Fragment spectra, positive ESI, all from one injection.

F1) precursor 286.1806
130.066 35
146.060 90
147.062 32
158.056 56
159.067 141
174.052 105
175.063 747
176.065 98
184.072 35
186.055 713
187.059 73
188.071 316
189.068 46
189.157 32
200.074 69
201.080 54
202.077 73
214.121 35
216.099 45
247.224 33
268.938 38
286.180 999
Ion C18H24NO2+, likely [M+H]+ of C18H23NO2; structure open. Likely class: Quinolines and derivatives. Elutes at 469 s.
Ranked candidates for C18H23NO2 [M+H]+: 1-hydroxy-2-(non-1-en-1-yl)quinolin-4-one, CCCCCCCC=Cc1cc(=O)c2ccccc2n1O, p=0.30 | CCCCCCCC=Cc1[nH]c2ccccc2c(=O)c1O (in silico), p=0.12 | other, p=0.58

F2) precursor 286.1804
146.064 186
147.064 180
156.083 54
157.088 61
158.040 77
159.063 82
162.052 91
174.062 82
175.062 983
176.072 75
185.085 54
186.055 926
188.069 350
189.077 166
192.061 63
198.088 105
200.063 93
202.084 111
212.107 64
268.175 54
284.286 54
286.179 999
Ion C18H24NO2+, likely [M+H]+ of C18H23NO2; structure open. Likely class: Quinolines and derivatives. Elutes at 479 s.
Ranked candidates for C18H23NO2 [M+H]+: 1-hydroxy-2-(non-1-en-1-yl)quinolin-4-one, CCCCCCCC=Cc1cc(=O)c2ccccc2n1O, p=0.30 | CCCCCCCC=Cc1[nH]c2ccccc2c(=O)c1O (in silico), p=0.12 | other, p=0.58

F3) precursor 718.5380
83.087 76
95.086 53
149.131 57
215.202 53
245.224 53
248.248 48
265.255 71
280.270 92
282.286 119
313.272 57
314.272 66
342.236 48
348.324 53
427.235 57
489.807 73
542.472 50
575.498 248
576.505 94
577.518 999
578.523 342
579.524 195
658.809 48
Ion C39H77NO8P+, likely [M+H]+ of C39H76NO8P; structure open. Likely class: Glycerophospholipids. Elutes at 419 s.

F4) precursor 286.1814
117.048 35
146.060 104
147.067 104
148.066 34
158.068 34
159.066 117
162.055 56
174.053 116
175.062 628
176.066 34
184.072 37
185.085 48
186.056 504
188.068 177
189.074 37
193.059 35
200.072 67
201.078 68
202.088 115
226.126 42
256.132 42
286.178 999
Ion C18H24NO2+, likely [M+H]+ of C18H23NO2; structure open. Likely class: Quinolines and derivatives. Elutes at 481 s.
Ranked candidates for C18H23NO2 [M+H]+: 1-hydroxy-2-(non-1-en-1-yl)quinolin-4-one, CCCCCCCC=Cc1cc(=O)c2ccccc2n1O, p=0.30 | CCCCCCCC=Cc1[nH]c2ccccc2c(=O)c1O (in silico), p=0.12 | other, p=0.58

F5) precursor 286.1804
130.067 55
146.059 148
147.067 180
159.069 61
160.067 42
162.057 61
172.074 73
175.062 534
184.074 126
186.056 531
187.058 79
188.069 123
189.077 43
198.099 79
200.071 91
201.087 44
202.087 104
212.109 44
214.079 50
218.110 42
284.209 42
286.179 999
Ion C18H24NO2+, likely [M+H]+ of C18H23NO2; structure open. Likely class: Quinolines and derivatives. Elutes at 450 s.
Ranked candidates for C18H23NO2 [M+H]+: 1-hydroxy-2-(non-1-en-1-yl)quinolin-4-one, CCCCCCCC=Cc1cc(=O)c2ccccc2n1O, p=0.30 | CCCCCCCC=Cc1[nH]c2ccccc2c(=O)c1O (in silico), p=0.12 | other, p=0.58

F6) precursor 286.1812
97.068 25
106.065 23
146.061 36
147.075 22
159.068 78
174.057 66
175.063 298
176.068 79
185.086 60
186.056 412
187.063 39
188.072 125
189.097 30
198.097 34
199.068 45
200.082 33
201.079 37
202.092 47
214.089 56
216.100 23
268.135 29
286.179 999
Ion C18H24NO2+, likely [M+H]+ of C18H23NO2; structure open. Likely class: Quinolines and derivatives. Elutes at 483 s.
Ranked candidates for C18H23NO2 [M+H]+: 1-hydroxy-2-(non-1-en-1-yl)quinolin-4-one, CCCCCCCC=Cc1cc(=O)c2ccccc2n1O, p=0.25 | CCCCCCCC=Cc1[nH]c2ccccc2c(=O)c1O (in silico), p=0.11 | other, p=0.64

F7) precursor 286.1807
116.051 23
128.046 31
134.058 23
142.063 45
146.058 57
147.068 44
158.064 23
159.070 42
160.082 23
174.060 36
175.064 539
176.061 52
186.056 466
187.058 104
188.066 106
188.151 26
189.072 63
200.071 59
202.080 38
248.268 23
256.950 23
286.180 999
Ion C18H24NO2+, likely [M+H]+ of C18H23NO2; structure open. Likely class: Quinolines and derivatives. Elutes at 460 s.
Ranked candidates for C18H23NO2 [M+H]+: 1-hydroxy-2-(non-1-en-1-yl)quinolin-4-one, CCCCCCCC=Cc1cc(=O)c2ccccc2n1O, p=0.31 | CCCCCCCC=Cc1[nH]c2ccccc2c(=O)c1O (in silico), p=0.12 | other, p=0.57

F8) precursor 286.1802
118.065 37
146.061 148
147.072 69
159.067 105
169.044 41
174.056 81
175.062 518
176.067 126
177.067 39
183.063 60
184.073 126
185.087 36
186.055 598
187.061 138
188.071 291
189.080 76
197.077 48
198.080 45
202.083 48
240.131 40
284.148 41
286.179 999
Ion C18H24NO2+, likely [M+H]+ of C18H23NO2; structure open. Likely class: Quinolines and derivatives. Elutes at 504 s.
Ranked candidates for C18H23NO2 [M+H]+: 1-hydroxy-2-(non-1-en-1-yl)quinolin-4-one, CCCCCCCC=Cc1cc(=O)c2ccccc2n1O, p=0.30 | CCCCCCCC=Cc1[nH]c2ccccc2c(=O)c1O (in silico), p=0.12 | other, p=0.58

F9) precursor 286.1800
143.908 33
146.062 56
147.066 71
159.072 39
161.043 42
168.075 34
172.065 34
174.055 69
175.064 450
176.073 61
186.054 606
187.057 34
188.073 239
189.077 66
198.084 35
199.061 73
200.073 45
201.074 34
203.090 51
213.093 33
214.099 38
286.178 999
Ion C18H24NO2+, likely [M+H]+ of C18H23NO2; structure open. Likely class: Quinolines and derivatives. Elutes at 410 s.
Ranked candidates for C18H23NO2 [M+H]+: 1-hydroxy-2-(non-1-en-1-yl)quinolin-4-one, CCCCCCCC=Cc1cc(=O)c2ccccc2n1O, p=0.30 | CCCCCCCC=Cc1[nH]c2ccccc2c(=O)c1O (in silico), p=0.12 | other, p=0.58

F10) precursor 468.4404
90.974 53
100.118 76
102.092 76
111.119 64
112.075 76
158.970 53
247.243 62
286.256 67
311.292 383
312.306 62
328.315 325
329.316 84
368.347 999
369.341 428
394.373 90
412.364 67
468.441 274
The ion is C29H58NO3+. Elutes at 473 s.

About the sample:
Organism or sample type: Pseudomonas aeruginosa
Mass spectrometer: microTOF LC
Study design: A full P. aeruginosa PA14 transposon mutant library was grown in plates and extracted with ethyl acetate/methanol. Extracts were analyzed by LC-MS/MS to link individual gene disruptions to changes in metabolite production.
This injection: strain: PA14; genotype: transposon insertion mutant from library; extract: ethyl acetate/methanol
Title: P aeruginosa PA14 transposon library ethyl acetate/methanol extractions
Keywords: proteomics
